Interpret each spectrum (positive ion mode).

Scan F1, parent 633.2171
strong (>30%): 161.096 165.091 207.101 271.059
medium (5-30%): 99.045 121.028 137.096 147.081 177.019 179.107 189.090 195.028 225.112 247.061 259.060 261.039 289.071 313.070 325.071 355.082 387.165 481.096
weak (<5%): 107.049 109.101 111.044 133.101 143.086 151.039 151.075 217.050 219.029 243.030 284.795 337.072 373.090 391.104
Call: Peaks explained: 271.059 C15H11O5+, 207.101 C12H15O3+, 165.091 C10H13O2+, 161.096 C11H13O+. The ion is C31H37O14+. Class: Organooxygen compounds. Retention 4.9 min.

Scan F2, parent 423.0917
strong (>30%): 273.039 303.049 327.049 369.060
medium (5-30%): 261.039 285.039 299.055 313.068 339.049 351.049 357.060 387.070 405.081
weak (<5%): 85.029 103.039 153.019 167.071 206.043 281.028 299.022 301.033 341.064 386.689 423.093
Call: The precursor loses H4O2 (two waters) to 387.070. Level 2: Mangiferin | C19H18O11 | [M+H]+ | O=c1c2cc(O)c(O)cc2oc2cc(O)c(C3OC(CO)C(O)C(O)C3O)c(O)c12. Retention 4.9 min.

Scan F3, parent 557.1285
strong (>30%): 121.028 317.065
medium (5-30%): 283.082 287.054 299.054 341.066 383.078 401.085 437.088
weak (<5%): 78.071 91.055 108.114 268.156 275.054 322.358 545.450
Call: Main product ions: 341.066 C18H13O7+, 317.065 C16H13O7+, 299.054 C16H11O6+, 121.028 C7H5O2+. C27H25O13+; most likely C27H24O13 as [M+H]+. No structure assigned. Class: Benzopyrans. Retention 4.9 min.
Chance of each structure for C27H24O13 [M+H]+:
- 0.17 COc1cc2c(=O)c3c(O)c(C4OC(CO)C(O)C(O)C4OC(=O)c4ccc(O)cc4)c(O)cc3oc2cc1O (in silico)
- 0.83 other

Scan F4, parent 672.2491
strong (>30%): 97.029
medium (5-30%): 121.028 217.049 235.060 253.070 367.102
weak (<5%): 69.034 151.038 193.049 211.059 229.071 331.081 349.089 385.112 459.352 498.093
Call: Peaks explained: 253.070 C12H13O6+, 235.060 C12H11O5+, 217.049 C12H9O4+, 97.029 C5H5O2+. C30H42NO16+; most likely C30H38O16 as [M+NH4]+. No structure assigned. Retention 4.9 min.

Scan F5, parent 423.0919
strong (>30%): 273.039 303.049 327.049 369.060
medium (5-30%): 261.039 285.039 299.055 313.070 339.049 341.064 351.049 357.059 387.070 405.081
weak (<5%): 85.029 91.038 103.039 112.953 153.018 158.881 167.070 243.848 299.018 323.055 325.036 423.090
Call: Fragments: 387.070 C19H15O9+, 369.060 C19H13O8+, 339.049 C18H11O7+, 327.049 C17H11O7+, 303.049 C15H11O7+, 273.039 C14H9O6+. [M+H]+, C19H18O11, O=c1c2cc(O)c(O)cc2oc2cc(O)c(C3OC(CO)C(O)C(O)C3O)c(O)c12, Mangiferin [level 2] Stereochemistry is not determined. Retention 4.9 min.

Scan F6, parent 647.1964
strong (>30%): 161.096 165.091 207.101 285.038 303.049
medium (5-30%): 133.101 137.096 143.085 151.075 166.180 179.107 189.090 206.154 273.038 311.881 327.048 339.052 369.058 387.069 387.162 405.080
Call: Peaks explained: 165.091 C10H13O2+, 161.096 C11H13O+. C31H35O15+; most likely C31H34O15 as [M+H]+. No structure assigned. Retention 4.9 min.

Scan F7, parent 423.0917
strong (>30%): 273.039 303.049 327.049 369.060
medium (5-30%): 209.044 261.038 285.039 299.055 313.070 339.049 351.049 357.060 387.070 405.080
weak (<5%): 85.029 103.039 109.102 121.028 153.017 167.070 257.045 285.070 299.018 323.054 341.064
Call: Main product ions: 369.060 C19H13O8+, 327.049 C17H11O7+, 303.049 C15H11O7+, 273.039 C14H9O6+. Neutral formula C19H18O11 ([M+H]+); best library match Mangiferin, SMILES O=c1c2cc(O)c(O)cc2oc2cc(O)c(C3OC(CO)C(O)C(O)C3O)c(O)c12. The isomer 2-C-beta-Glucofuranosylmangiferin (O=c1c2cc(O)c(O)cc2oc2cc(O)c(C3OC(C(O)CO)C(O)C3O)c(O)c12) fits about as well. Retention 4.9 min.

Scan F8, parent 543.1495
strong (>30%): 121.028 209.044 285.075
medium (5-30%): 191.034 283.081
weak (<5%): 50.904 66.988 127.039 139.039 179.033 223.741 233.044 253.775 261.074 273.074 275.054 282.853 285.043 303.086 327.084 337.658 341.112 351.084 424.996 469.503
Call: Assigned ions: 285.075 C16H13O5+, 283.081 C13H15O7+, 275.054 C14H11O6+, 209.044 C10H9O5+, 191.034 C10H7O4+, 121.028 C7H5O2+. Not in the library, but it fragments like 3-[2-O-(4-Hydroxybenzoyl)-beta-D-glucopyranosyl]-2,4,4',6-tetrahydroxybenzophenone (O=C(OC1C(c2c(O)cc(O)c(C(=O)c3ccc(O)cc3)c2O)OC(CO)C(O)C1O)c1ccc(O)cc1) offset by +14.0157 = +CH2. That gives C27H26O12 ([M+H]+). Most simply one more CH2 (methylated form or homolog), position undetermined. The scaffold is a hypothesis. Retention 4.9 min.

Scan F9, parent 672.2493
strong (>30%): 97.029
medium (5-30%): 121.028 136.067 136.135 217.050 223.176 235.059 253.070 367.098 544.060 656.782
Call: Fragments: 235.059 C12H11O5+, 217.050 C12H9O4+, 121.028 C7H5O2+, 97.029 C5H5O2+. C30H42NO16+; most likely C30H38O16 as [M+NH4]+. No structure assigned. Retention 4.9 min.

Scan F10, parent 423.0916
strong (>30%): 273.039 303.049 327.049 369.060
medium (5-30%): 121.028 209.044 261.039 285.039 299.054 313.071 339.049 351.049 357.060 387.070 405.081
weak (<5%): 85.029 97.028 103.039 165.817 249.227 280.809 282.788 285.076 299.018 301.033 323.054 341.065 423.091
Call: Fragments: 387.070 C19H15O9+, 369.060 C19H13O8+, 339.049 C18H11O7+, 327.049 C17H11O7+, 303.049 C15H11O7+, 273.039 C14H9O6+. Neutral formula C19H18O11 ([M+H]+); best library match Mangiferin, SMILES O=c1c2cc(O)c(O)cc2oc2cc(O)c(C3OC(CO)C(O)C(O)C3O)c(O)c12. Retention 4.9 min.

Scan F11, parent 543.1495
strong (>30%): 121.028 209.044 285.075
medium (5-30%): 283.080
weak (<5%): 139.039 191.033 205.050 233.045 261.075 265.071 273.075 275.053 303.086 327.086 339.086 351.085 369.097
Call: Assigned ions: 285.075 C16H13O5+, 121.028 C7H5O2+. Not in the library, but it fragments like 3-[2-O-(4-Hydroxybenzoyl)-beta-D-glucopyranosyl]-2,4,4',6-tetrahydroxybenzophenone (O=C(OC1C(c2c(O)cc(O)c(C(=O)c3ccc(O)cc3)c2O)OC(CO)C(O)C1O)c1ccc(O)cc1) offset by +14.0157 = +CH2. Likely C27H26O12, observed as [M+H]+. Most simply one more CH2 (methylated form or homolog), position undetermined. Treat the relationship as a lead only. Retention 4.9 min.

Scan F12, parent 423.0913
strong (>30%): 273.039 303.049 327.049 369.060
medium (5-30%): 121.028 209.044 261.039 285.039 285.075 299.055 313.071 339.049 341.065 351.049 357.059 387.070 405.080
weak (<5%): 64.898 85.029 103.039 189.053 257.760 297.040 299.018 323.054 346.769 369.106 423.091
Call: Main product ions: 387.070 C19H15O9+, 369.060 C19H13O8+, 339.049 C18H11O7+, 327.049 C17H11O7+, 303.049 C15H11O7+, 273.039 C14H9O6+. Putatively Mangiferin (C19H18O11, [M+H]+): O=c1c2cc(O)c(O)cc2oc2cc(O)c(C3OC(CO)C(O)C(O)C3O)c(O)c12 Regioisomers cannot be ruled out by MS2. Retention 4.9 min.

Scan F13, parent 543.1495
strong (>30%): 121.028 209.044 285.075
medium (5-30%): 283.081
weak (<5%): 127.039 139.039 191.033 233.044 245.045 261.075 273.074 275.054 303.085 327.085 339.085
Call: Main product ions: 285.075 C16H13O5+, 283.081 C13H15O7+, 261.075 C14H13O5+, 209.044 C10H9O5+, 191.033 C10H7O4+, 121.028 C7H5O2+. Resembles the [M+H]+ spectrum of 3-[2-O-(4-Hydroxybenzoyl)-beta-D-glucopyranosyl]-2,4,4',6-tetrahydroxybenzophenone (O=C(OC1C(c2c(O)cc(O)c(C(=O)c3ccc(O)cc3)c2O)OC(CO)C(O)C1O)c1ccc(O)cc1, m/z 529.1341); the precursor differs by +CH2. That gives C27H26O12 ([M+H]+). Probably one more CH2 (methylated form or homolog); the site is not known. The link is tentative. Retention 5.0 min.

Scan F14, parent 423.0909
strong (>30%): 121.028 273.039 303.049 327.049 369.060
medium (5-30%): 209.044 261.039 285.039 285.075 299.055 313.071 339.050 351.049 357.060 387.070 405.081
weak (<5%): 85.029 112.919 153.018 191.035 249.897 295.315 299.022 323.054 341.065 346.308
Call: Assigned ions: 303.049 C15H11O7+, 273.039 C14H9O6+. Mangiferin, C19H18O11, [M+H]+, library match (level 2). SMILES O=c1c2cc(O)c(O)cc2oc2cc(O)c(C3OC(CO)C(O)C(O)C3O)c(O)c12. Retention 5.0 min.

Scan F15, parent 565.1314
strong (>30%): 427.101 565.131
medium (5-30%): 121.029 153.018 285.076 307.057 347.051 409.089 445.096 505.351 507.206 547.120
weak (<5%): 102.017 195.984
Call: Main product ions: 547.120 C27H24NaO11+, 427.101 C20H20NaO9+, 409.089 C20H18NaO8+, 307.057 C16H12NaO5+. The ion is C27H26NaO12+. Retention 5.0 min.

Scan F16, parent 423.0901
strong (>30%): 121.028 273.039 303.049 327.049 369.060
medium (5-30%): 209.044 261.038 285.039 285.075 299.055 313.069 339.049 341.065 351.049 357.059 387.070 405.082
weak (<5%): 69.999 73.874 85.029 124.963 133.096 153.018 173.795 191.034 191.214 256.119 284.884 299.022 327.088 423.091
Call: Main product ions: 327.049 C17H11O7+, 303.049 C15H11O7+, 273.039 C14H9O6+. Putatively Mangiferin (C19H18O11, [M+H]+): Oc1cc2oc3cc(O)c(O)cc3c(=O)c2c(O)c1C1OC(CO)C(O)C(O)C1O. Retention 5.0 min.

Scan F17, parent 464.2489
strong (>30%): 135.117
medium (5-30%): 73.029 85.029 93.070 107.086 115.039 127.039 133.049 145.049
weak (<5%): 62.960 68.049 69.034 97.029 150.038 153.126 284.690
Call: Main product ions: 135.117 C10H15+, 133.049 C5H9O4+, 115.039 C5H7O3+, 107.086 C8H11+, 93.070 C7H9+, 85.029 C4H5O2+. [M+NH4]+ of C21H34O10; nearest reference CC1(C)C2CC=C(COC3OC(COC4OCC(O)(CO)C4O)C(O)C(O)C3O)C1C2, or a close isomer. The isomer [(1S,5R)-6,6-Dimethylbicyclo[3.1.1]hept-2-en-2-yl]methyl 6-O-alpha-L-arabinopyranosyl-beta-D-glucopyranoside (CC1(C)C2CC=C(COC3OC(COC4OCC(O)C(O)C4O)C(O)C(O)C3O)C1C2) fits about as well. Retention 5.0 min.

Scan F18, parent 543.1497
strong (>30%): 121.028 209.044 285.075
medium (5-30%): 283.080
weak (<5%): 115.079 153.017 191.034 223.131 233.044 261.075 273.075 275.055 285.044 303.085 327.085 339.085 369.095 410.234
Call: Assigned ions: 285.075 C16H13O5+, 275.055 C14H11O6+, 233.044 C12H9O5+, 209.044 C10H9O5+, 191.034 C10H7O4+, 121.028 C7H5O2+. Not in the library, but it fragments like 3-[2-O-(4-Hydroxybenzoyl)-beta-D-glucopyranosyl]-2,4,4',6-tetrahydroxybenzophenone (O=C(OC1C(c2c(O)cc(O)c(C(=O)c3ccc(O)cc3)c2O)OC(CO)C(O)C1O)c1ccc(O)cc1) offset by +14.0157 = +CH2. Likely C27H26O12, observed as [M+H]+. Suggests one more CH2 (methylated form or homolog). Treat the relationship as a lead only. Retention 5.0 min.

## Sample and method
Sample origin: Mangifera indica
MS platform: Orbitrap Fusion
Sample: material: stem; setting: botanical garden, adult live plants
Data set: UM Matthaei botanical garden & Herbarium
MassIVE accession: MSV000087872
